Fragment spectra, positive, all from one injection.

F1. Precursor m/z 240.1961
81.0701   172 = C6H9+ (loss of C8H17NO2)
83.0858   136 = C6H11+ (loss of C8H15NO2)
93.0702   71 = C7H9+ (loss of C7H17NO2)
95.0856   289 = C7H11+ (loss of C7H15NO2)
97.1013   138 = C7H13+ (loss of C7H13NO2)
107.0857   105 = C8H11+ (loss of C6H15NO2)
109.1013   86 = C8H13+ (loss of C6H13NO2)
121.1013   195 = C9H13+ (loss of C5H13NO2)
135.1170   112 = C10H15+ (loss of C4H11NO2)
138.0915   263 = C8H12NO+ (loss of C6H14O)
138.1277   107 = C9H16N+ (loss of C5H10O2)
163.1483   86 = C12H19+ (loss of C2H7NO2)
177.1639   199 = C13H21+ (loss of CH5NO2)
194.1905   525 = C13H24N+ (loss of CH2O2)
195.1743   93 = C13H23O+ (loss of CH3NO)
212.2012   88 = C13H26NO+ (loss of CO)
222.1858   76 = C14H24NO+ (loss of H2O)
240.1960   999 = C14H26NO2+ (precursor)
Assignment: Ion formula C14H26NO2+; adduct and structure open. Elutes at 243 s.

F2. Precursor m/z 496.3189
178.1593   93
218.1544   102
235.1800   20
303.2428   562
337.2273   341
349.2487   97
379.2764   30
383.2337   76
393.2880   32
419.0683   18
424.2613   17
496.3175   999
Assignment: No confident match or formula. Elutes at 241 s.

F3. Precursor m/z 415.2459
80.0498   148
81.0703   91 = C6H9+
83.0857   280 = C6H11+
98.9843   409 = H4O4P+
101.0963   398 = C6H13O+ (*CCOCCCC)
124.9999   179 = C2H6O4P+
143.0106   778 = C2H8O5P+
155.0104   59 = C3H8O5P+
197.0577   179 = C6H14O5P+
199.0731   999 = C6H16O5P+
225.0880   78 = C8H18O5P+ (loss of C10H22O3)
243.0993   891 = C8H20O6P+ (loss of C10H20O2)
297.1460   510 = C12H26O6P+ (loss of C6H14O2)
299.1614   315 = C12H28O6P+ (loss of C6H12O2)
315.1560   192 = C12H28O7P+ (*OP(=O)(OCCOCCCC)OCCOCCC(C)O)
343.1883   221 = C14H32O7P+ (loss of C4H8O)
397.2369   134 = C18H38O7P+ (loss of H2O)
415.2454   246 = C18H40O8P+ (precursor)
Assignment: [M+H]+ of C18H39O8P; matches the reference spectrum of CCCCOCCOP(=O)(OCCOCCCC)OCCOCCC(C)O. A positional isomer or stereoisomer could give the same spectrum. Elutes at 269 s.

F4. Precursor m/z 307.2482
95.0857   58 = C7H11+
97.1012   120 = C7H13+
101.0963   52 = C6H13O+
107.0852   46 = C8H11+
109.1012   47 = C8H13+ (loss of C8H22O5)
115.1118   915 = C7H15O+ (loss of C9H20O4)
117.0910   563 = C6H13O2+ (loss of C10H22O3)
121.1014   54 = C9H13+ (loss of C7H22O5)
145.1010   59 = C11H13+ (loss of C5H22O5)
173.1539   999 = C10H21O2+ (loss of C6H14O3)
175.1340   48 = C9H19O3+ (loss of C7H16O2)
191.1066   65
261.1848   49
271.1722   43
271.2059   119
289.1802   315
289.2163   177
307.2484   180 = C16H35O5+ (precursor)
Assignment: Ion C16H35O5+, likely [M+H]+ of C16H34O5; structure open. Elutes at 267 s.

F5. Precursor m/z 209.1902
81.0700   83 = C6H9+ (loss of C8H16O)
83.0858   139 = C6H11+ (loss of C8H14O)
84.9599   197
85.1013   104 = C6H13+ (loss of C8H12O)
93.0701   73 = C7H9+ (loss of C7H16O)
95.0856   354 = C7H11+ (loss of C7H14O)
97.0651   76 = C6H9O+ (loss of C8H16)
107.0858   151 = C8H11+ (loss of C6H14O)
109.1013   170 = C8H13+ (loss of C6H12O)
111.0804   88 = C7H11O+ (loss of C7H14)
121.1013   132 = C9H13+ (loss of C5H12O)
125.0963   280 = C8H13O+ (loss of C6H12)
135.1169   321 = C10H15+ (loss of C4H10O)
153.1276   611 = C10H17O+ (loss of C4H8)
154.0753   77
167.1432   88 = C11H19O+ (loss of C3H6)
191.1797   113 = C14H23+ (loss of H2O)
209.1903   999 = C14H25O+ (precursor)
Assignment: Ion formula C14H25O+; adduct and structure open. Elutes at 279 s.

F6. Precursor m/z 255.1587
95.0857   48 = C7H11+ (loss of C7H12O4)
109.1014   153 = C8H13+ (loss of C6H10O4)
125.0960   43 = C8H13O+ (loss of C6H10O3)
135.0807   34
137.0962   85 = C9H13O+ (loss of C5H10O3)
139.0755   125 = C8H11O2+ (loss of C6H12O2)
149.1327   92 = C11H17+ (loss of C3H6O4)
151.1484   109 = C11H19+ (loss of C3H4O4)
167.1434   66 = C11H19O+ (loss of C3H4O3)
191.1432   43 = C13H19O+ (loss of CH2O2 + H2O)
193.1587   41 = C13H21O+ (loss of CH2O3)
195.1381   999 = C12H19O2+ (loss of C2H4O2)
255.1564   121 = C14H23O4+ (precursor)
Assignment: Ion formula C14H23O4+; adduct and structure open. Elutes at 252 s.

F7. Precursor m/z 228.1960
81.0701   385 = C6H9+ (loss of C7H17NO2)
83.0857   346 = C6H11+ (loss of C7H15NO2)
93.0700   108 = C7H9+ (loss of C6H17NO2)
95.0856   999 = C7H11+ (loss of C6H15NO2)
97.0649   86 = C6H9O+ (loss of C7H17NO)
97.1013   308 = C7H13+ (loss of C6H13NO2)
109.1013   593 = C8H13+ (loss of C5H13NO2)
111.0804   100 = C7H11O+ (loss of C6H15NO)
119.0856   172 = C9H11+ (loss of C4H15NO2)
123.1169   83 = C9H15+ (loss of C4H11NO2)
133.1013   205 = C10H13+ (loss of C3H13NO2)
137.0962   76
147.1169   121 = C11H15+ (loss of C2H11NO2)
151.1483   121 = C11H19+ (loss of C2H7NO2)
175.1483   718 = C13H19+ (loss of 2 H2O + NH3)
193.1589   352 = C13H21O+ (loss of H2O + NH3)
211.1694   134 = C13H23O2+ (loss of NH3)
228.1961   170 = C13H26NO2+ (precursor)
Assignment: Ion formula C13H26NO2+; adduct and structure open. Elutes at 247 s.

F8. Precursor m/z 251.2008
81.0700   46 = C6H9+ (loss of C10H18O2)
95.0856   127 = C7H11+ (loss of C9H16O2)
98.9843   257
107.0857   50 = C8H11+ (loss of C8H16O2)
109.1013   154 = C8H13+ (loss of C8H14O2)
117.0700   301
121.1012   58 = C9H13+ (loss of C7H14O2)
123.1171   50 = C9H15+ (loss of C7H12O2)
135.1170   64 = C10H15+ (loss of C6H12O2)
137.1326   68 = C10H17+ (loss of C6H10O2)
159.0806   129
177.0913   67
189.1642   55 = C14H21+ (loss of C2H6O2)
191.1796   999 = C14H23+ (loss of C2H4O2)
215.1797   100 = C16H23+ (loss of 2 H2O)
233.1902   216 = C16H25O+ (loss of H2O)
251.2005   326 = C16H27O2+ (precursor)
Assignment: Formula C16H26O2, ion [M+H]+. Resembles Sclareolide (CC1(C)CCCC2(C)C1CCC1(C)OC(=O)CC12) but not peak for peak; possibly an isomer. Elutes at 280 s.

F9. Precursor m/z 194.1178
107.0493   34 = C7H7O+ (loss of C4H9NO)
135.0442   444 = C8H7O2+ (loss of C3H9N)
166.1232   13
194.1177   999 = C11H16NO2+ (precursor)
Assignment: Ion formula C11H16NO2+; adduct and structure open. Elutes at 258 s.

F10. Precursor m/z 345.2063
171.0806   90 = C12H11O+ (loss of C9H18O3)
203.1068   999 = C13H15O2+ (loss of C8H14O2)
215.1069   43 = C14H15O2+ (loss of C7H14O2)
227.1434   84 = C16H19O+ (loss of C5H10O3)
267.1743   31
285.1846   117 = C19H25O2+ (loss of C2H4O2)
345.2061   323 = C21H29O4+ (precursor)
Assignment: Ion C21H29O4+, likely [M+H]+ of C21H28O4; structure open. Elutes at 284 s.
Possible structures for C21H28O4 [M+H]+ (probability): Methyl 15-hydroxy-7-oxodehydroabietate, COC(=O)C1(C)CCCC2(C)c3ccc(C(C)(C)O)cc3C(=O)CC12, p=38% | COC(=O)C1(C)CCCC2(C)c3cc(OC)c(C(C)=O)cc3CCC12, p=27% | COC(=O)C1(C)CCCC2(C)c3cc(O)c(C(C)C)cc3C(=O)CC12, p=5% | other, p=30%

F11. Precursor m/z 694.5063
81.0700   105 = C6H9+
83.0855   71 = C6H11+
95.0855   139 = C7H11+
97.1013   78 = C7H13+
109.1012   96 = C8H13+
123.1171   37
239.2379   44 = C16H31O+
313.2728   116 = C19H37O3+
553.4835   999 = C34H65O5+ (loss of C2H8NO4P)
Assignment: Ion formula C36H73NO9P+; adduct and structure open. Class: Glycerophospholipids. Elutes at 255 s.

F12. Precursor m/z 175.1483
79.0545   51 = C6H7+ (loss of C7H12)
81.0701   79 = C6H9+ (loss of C7H10)
91.0543   35 = C7H7+ (loss of C6H12)
93.0700   121 = C7H9+ (loss of C6H10)
95.0856   87 = C7H11+ (loss of C6H8)
97.1011   8 = C7H13+ (loss of C6H6)
105.0700   27 = C8H9+ (loss of C5H10)
107.0857   41 = C8H11+ (loss of C5H8)
109.1015   12 = C8H13+ (loss of C5H6)
118.0866   11
119.0850   40 = C9H11+ (loss of C4H8)
121.1014   26 = C9H13+ (loss of C4H6)
131.0854   10 = C10H11+ (loss of C3H8)
133.1013   111 = C10H13+ (loss of C3H6)
147.1170   55 = C11H15+ (loss of C2H4)
173.1328   12
175.1484   999 = C13H19+ (precursor)
Assignment: Ion formula C13H19+; adduct and structure open. Elutes at 258 s.

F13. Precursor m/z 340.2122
149.0235   999 = C8H5O3+ (loss of C10H25NO2)
175.0752   50 = C11H11O2+ (loss of C7H19NO3)
203.0701   128
205.0861   56
277.1433   325 = C16H21O4+ (loss of C2H9NO)
Assignment: Ion C18H30NO5+, likely [M+NH4]+ of C18H26O5; structure open. Elutes at 275 s.

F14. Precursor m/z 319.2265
95.0856   69 = C7H11+
109.1013   276 = C8H13+
123.1169   265 = C9H15+ (loss of C11H16O3)
133.1012   119 = C10H13+ (loss of C10H18O3)
147.1169   186 = C11H15+ (loss of C9H16O3)
151.1118   199 = C10H15O+ (loss of C10H16O2)
159.1173   67 = C12H15+ (loss of C8H16O3)
163.1118   80 = C11H15O+ (loss of C9H16O2)
173.1325   103 = C13H17+ (loss of C7H14O3)
193.1224   177 = C12H17O2+ (loss of C8H14O)
199.1483   170 = C15H19+ (loss of C5H12O3)
245.1540   67 = C16H21O2+ (loss of C4H10O)
245.2263   99 = C18H29+ (loss of C2H2O3)
255.2108   707 = C19H27+ (loss of CH2O2 + H2O)
263.1639   81 = C16H23O3+ (loss of C4H8)
273.2212   999 = C19H29O+ (loss of CH2O2)
301.2158   496 = C20H29O2+ (loss of H2O)
319.2268   444 = C20H31O3+ (precursor)
Assignment: Ion formula C20H31O3+; adduct and structure open. Elutes at 265 s.

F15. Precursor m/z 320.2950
91.0544   309 = C7H7+
210.2230   11
212.2377   24 = C14H30N+ (loss of C7H8O)
218.1180   12
228.2326   180 = C14H30NO+ (loss of C7H8)
246.1126   60
320.2948   999 = C21H38NO+ (precursor)
Assignment: Ion C21H38NO+, likely [M]+ of C21H38NO; structure open. Elutes at 236 s.
Possible structures for C21H38NO [M]+ (probability): benzyl-(12-hydroxydodecyl)-dimethylazanium, C[N+](C)(CCCCCCCCCCCCO)Cc1ccccc1, p=48% | benzyl-(2-hydroxydodecyl)-dimethylazanium, CCCCCCCCCCC(O)C[N+](C)(C)Cc1ccccc1, p=12% | benzyl-(11-hydroxydodecyl)-dimethylazanium, CC(O)CCCCCCCCCC[N+](C)(C)Cc1ccccc1, p=10% | other, p=30%

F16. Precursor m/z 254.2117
81.0702   141 = C6H9+ (loss of C9H19NO2)
83.0857   75 = C6H11+ (loss of C9H17NO2)
93.0700   76 = C7H9+ (loss of C8H19NO2)
95.0856   236 = C7H11+ (loss of C8H17NO2)
97.1014   76 = C7H13+ (loss of C8H15NO2)
99.0442   129 = C5H7O2+ (loss of C10H21N)
107.0857   81 = C8H11+ (loss of C7H17NO2)
109.1014   183 = C8H13+ (loss of C7H15NO2)
117.0701   89 = C9H9+ (loss of C6H19NO2)
121.1012   136 = C9H13+ (loss of C6H15NO2)
135.1170   115 = C10H15+ (loss of C5H13NO2)
138.1278   107 = C9H16N+ (loss of C6H12O2)
152.1435   136 = C10H18N+ (loss of C5H10O2)
166.1592   78 = C11H20N+ (loss of C4H8O2)
191.1795   119 = C14H23+ (loss of CH5NO2)
208.2062   359 = C14H26N+ (loss of CH2O2)
236.2012   82 = C15H26NO+ (loss of H2O)
254.2120   999 = C15H28NO2+ (precursor)
Assignment: Ion formula C15H28NO2+; adduct and structure open. Elutes at 263 s.

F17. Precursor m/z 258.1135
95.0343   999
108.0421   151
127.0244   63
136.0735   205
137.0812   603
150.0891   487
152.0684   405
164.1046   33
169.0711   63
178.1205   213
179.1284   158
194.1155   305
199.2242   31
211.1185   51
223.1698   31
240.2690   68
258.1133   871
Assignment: Unknown. Elutes at 259 s.

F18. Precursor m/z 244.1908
81.0701   73 = C6H9+ (loss of C7H17NO3)
83.0857   64 = C6H11+ (loss of C7H15NO3)
95.0856   63 = C7H11+ (loss of C6H15NO3)
97.1013   45 = C7H13+ (loss of C6H13NO3)
107.0856   54 = C8H11+ (loss of C5H15NO3)
121.1013   48 = C9H13+ (loss of C4H13NO3)
163.1483   139 = C12H19+ (loss of CH7NO3)
173.1326   41 = C13H17+ (loss of H9NO3)
180.1748   260 = C12H22N+ (loss of CH2O2 + H2O)
181.1589   59 = C12H21O+ (loss of CH5NO2)
198.1853   58 = C12H24NO+ (loss of CH2O2)
208.1697   60 = C13H22NO+ (loss of 2 H2O)
226.1805   999 = C13H24NO2+ (loss of H2O)
Assignment: Ion C13H26NO3+, likely [M+H]+ of C13H25NO3; structure open. Class: Fatty Acyls. Elutes at 224 s.
Possible structures for C13H25NO3 [M+H]+ (probability): 13-amino-13-oxotridecanoic acid, NC(=O)CCCCCCCCCCCC(=O)O (in silico), p=21% | other, p=79%

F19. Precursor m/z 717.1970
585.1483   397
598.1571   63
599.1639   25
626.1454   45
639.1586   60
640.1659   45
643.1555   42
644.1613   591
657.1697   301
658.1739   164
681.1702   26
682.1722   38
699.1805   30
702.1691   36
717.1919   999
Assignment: No annotation. Elutes at 262 s.

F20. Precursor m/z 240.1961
79.0546   133 = C6H7+ (loss of C8H19NO2)
81.0702   662 = C6H9+ (loss of C8H17NO2)
83.0858   139 = C6H11+ (loss of C8H15NO2)
93.0700   286 = C7H9+ (loss of C7H17NO2)
95.0856   999 = C7H11+ (loss of C7H15NO2)
97.0646   110 = C6H9O+ (loss of C8H17NO)
97.1015   101 = C7H13+ (loss of C7H13NO2)
107.0857   333 = C8H11+ (loss of C6H15NO2)
109.1013   340 = C8H13+ (loss of C6H13NO2)
121.1013   360 = C9H13+ (loss of C5H13NO2)
131.0857   99 = C10H11+ (loss of C4H15NO2)
135.1169   360 = C10H15+ (loss of C4H11NO2)
151.1483   85 = C11H19+ (loss of C3H7NO2)
177.1639   94 = C13H21+ (loss of CH5NO2)
187.1480   238 = C14H19+ (loss of 2 H2O + NH3)
205.1587   88 = C14H21O+ (loss of H2O + NH3)
223.1698   331 = C14H23O2+ (loss of NH3)
240.1963   219 = C14H26NO2+ (precursor)
Assignment: Ion formula C14H26NO2+; adduct and structure open. Elutes at 267 s.

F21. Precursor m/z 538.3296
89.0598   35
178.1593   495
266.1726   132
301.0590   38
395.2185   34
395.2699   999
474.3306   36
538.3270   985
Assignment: No annotation. Elutes at 224 s.

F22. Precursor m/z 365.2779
126.0527   352 = C4H9NNaO2+
240.2325   224 = C15H30NO+ (loss of C4H8NNaO2)
262.2141   351 = C15H29NNaO+ (loss of C4H9NO2)
283.1206   25
301.1319   73
307.2717   446 = C17H36N2NaO+ (loss of C2H2O2)
319.1428   94
365.2776   999 = C19H38N2NaO3+ (precursor)
Assignment: Lauramidopropyl betaine, CCCCCCCCCCCC(=O)NCCC[N+](C)(C)CC(=O)[O-] or a close isomer (C19H38N2O3, [M+Na]+). Elutes at 256 s.
Possible structures for C19H38N2O3 [M+Na]+ (probability): Lauramidopropyl betaine, CCCCCCCCCCCC(=O)NCCC[N+](C)(C)CC(=O)[O-], p=93% | other, p=7%

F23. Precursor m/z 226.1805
81.0701   197 = C6H9+ (loss of C7H15NO2)
83.0857   189 = C6H11+ (loss of C7H13NO2)
93.0700   82 = C7H9+ (loss of C6H15NO2)
95.0856   173 = C7H11+ (loss of C6H13NO2)
97.0649   54 = C6H9O+ (loss of C7H15NO)
97.1013   134 = C7H13+ (loss of C6H11NO2)
107.0856   147 = C8H11+ (loss of C5H13NO2)
111.0805   56 = C7H11O+ (loss of C6H13NO)
121.1013   114 = C9H13+ (loss of C4H11NO2)
124.1121   56 = C8H14N+ (loss of C5H10O2)
138.1279   44 = C9H16N+ (loss of C4H8O2)
163.1483   290 = C12H19+ (loss of CH5NO2)
173.1327   79 = C13H17+ (loss of 2 H2O + NH3)
180.1748   603 = C12H22N+ (loss of CH2O2)
181.1589   124 = C12H21O+ (loss of CH3NO)
198.1853   107
208.1696   80 = C13H22NO+ (loss of H2O)
226.1805   999 = C13H24NO2+ (precursor)
Assignment: Level 3: related to the [M+H-H2O]+ ion of Brassylic acid, O=C(O)CCCCCCCCCCCC(=O)O, with +HN -O (-0.9840 Da). Ion formula C13H24NO2+. Most simply O replaced by NH (such as acid to amide), position undetermined. The scaffold is a hypothesis. Possibly an in-source product of F18. Elutes at 224 s.

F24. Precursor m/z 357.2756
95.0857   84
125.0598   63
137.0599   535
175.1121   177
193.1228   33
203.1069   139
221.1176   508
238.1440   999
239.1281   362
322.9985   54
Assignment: Unassigned. Elutes at 262 s.

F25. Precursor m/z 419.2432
95.0856   73 = C7H11+
121.1013   129 = C9H13+
135.1169   71 = C10H15+
147.1168   79 = C11H15+
159.1170   53 = C12H15+
173.1326   71 = C13H17+
175.1484   59 = C13H19+
193.1222   76 = C12H17O2+
219.1384   58 = C14H19O2+
273.1483   84 = C17H21O3+ (loss of C7H14O3)
281.2262   162 = C21H29+ (loss of C3H6O6)
309.2208   253 = C22H29O+ (loss of C2H6O5)
327.2319   608 = C22H31O2+ (loss of C2H4O4)
337.2162   115 = C23H29O2+ (loss of CH6O4)
355.2273   999 = C23H31O3+ (loss of CH2O2 + H2O)
373.2378   410 = C23H33O4+ (loss of CH2O2)
383.2224   53 = C24H31O4+ (loss of 2 H2O)
401.2328   383 = C24H33O5+ (loss of H2O)
Assignment: Ion formula C24H35O6+; adduct and structure open. Elutes at 283 s.

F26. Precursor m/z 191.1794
83.0858   155 = C6H11+ (loss of C8H12)
91.0543   65 = C7H7+ (loss of C7H16)
93.0700   105 = C7H9+ (loss of C7H14)
95.0856   105 = C7H11+ (loss of C7H12)
107.0856   316 = C8H11+ (loss of C6H12)
109.1014   95 = C8H13+ (loss of C6H10)
119.0858   123 = C9H11+ (loss of C5H12)
121.1012   296 = C9H13+ (loss of C5H10)
133.1011   31
135.0807   82
135.1169   999 = C10H15+ (loss of C4H8)
145.1015   122
149.1329   128 = C11H17+ (loss of C3H6)
173.0959   53
191.1797   502 = C14H23+ (precursor)
Assignment: Ion formula C14H23+; adduct and structure open. Elutes at 281 s.

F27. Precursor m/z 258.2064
81.0702   60 = C6H9+ (loss of C8H19NO3)
83.0858   41 = C6H11+ (loss of C8H17NO3)
95.0857   101 = C7H11+ (loss of C7H17NO3)
97.1014   49 = C7H13+ (loss of C7H15NO3)
107.0856   30
109.1013   42 = C8H13+ (loss of C6H15NO3)
121.1013   70 = C9H13+ (loss of C5H15NO3)
124.1121   31
135.1170   41 = C10H15+ (loss of C4H13NO3)
138.1279   43 = C9H16N+ (loss of C5H12O3)
177.1640   97 = C13H21+ (loss of CH7NO3)
194.1905   215 = C13H24N+ (loss of CH2O2 + H2O)
195.1746   42 = C13H23O+ (loss of CH5NO2)
212.2013   42 = C13H26NO+ (loss of CH2O2)
222.1856   44 = C14H24NO+ (loss of 2 H2O)
240.1961   999 = C14H26NO2+ (loss of H2O)
Assignment: Ion C14H28NO3+, likely [M+H]+ of C14H27NO3; structure open. Class: Fatty Acyls. Elutes at 243 s.
Possible structures for C14H27NO3 [M+H]+ (probability): 14-amino-14-oxotetradecanoic acid, NC(=O)CCCCCCCCCCCCC(=O)O (in silico), p=12% | 14-amino-7-oxotetradecanoic acid, NCCCCCCCC(=O)CCCCCC(=O)O, p=6% | other, p=82%

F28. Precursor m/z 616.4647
89.0598   63 = C4H9O2+
99.0804   42 = C6H11O+
115.0754   142 = C6H11O2+
117.0911   999 = C6H13O2+
133.0861   38
175.1331   434 = C9H19O3+
233.1751   157 = C12H25O4+
291.2161   54 = C15H31O5+
447.3465   66
Assignment: PPG (10), CC(O)COC(C)COC(C)COC(C)COC(C)COC(C)COC(C)COC(C)COC(C)COC(C)CO or a close isomer (C30H62O11, [M+NH4]+). Elutes at 268 s.
Possible structures for C30H62O11 [M+NH4]+ (probability): PPG (10), CC(O)COC(C)COC(C)COC(C)COC(C)COC(C)COC(C)COC(C)COC(C)COC(C)CO, p=48% | CC(O)COC(C)COC(C)COC(C)COC(C)COCC(C)OCC(C)OCC(C)OCC(C)OCC(C)O, p=10% | other, p=42%

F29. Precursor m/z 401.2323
95.0856   111 = C7H11+
107.0855   102 = C8H11+
109.1013   99 = C8H13+
121.1013   168 = C9H13+
133.1013   98 = C10H13+
147.1169   224 = C11H15+
159.1173   94 = C12H15+
161.1325   100 = C12H17+
173.1325   156 = C13H17+
219.1379   112 = C14H19O2+ (loss of C10H14O3)
273.1496   171 = C17H21O3+ (loss of C7H12O2)
281.2259   301 = C21H29+ (loss of C3H4O5)
309.2210   533 = C22H29O+ (loss of C2H4O4)
327.2323   614 = C22H31O2+ (loss of C2H2O3)
337.2160   301 = C23H29O2+ (loss of CH2O2 + H2O)
355.2276   999 = C23H31O3+ (loss of CH2O2)
373.2388   126 = C23H33O4+ (loss of CO)
401.2345   95 = C24H33O5+ (precursor)
Assignment: Ion formula C24H33O5+; adduct and structure open. Possibly an in-source product of F25. Elutes at 284 s.

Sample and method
Source: Amycolatopsis
Acquired on: Q-Exactive
Study design: Non-targeted MS/MS profiling of extracts from Amycolatopsis cell cultures, with blank runs included.
Preparation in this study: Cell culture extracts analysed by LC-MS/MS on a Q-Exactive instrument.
Material: cell culture extract
Method: Q-Exactive LC-MS/MS
Project: Amycolatopsis Extracts
Tags: Amycolatopsis, LC-MS/MS, extracts
Accession: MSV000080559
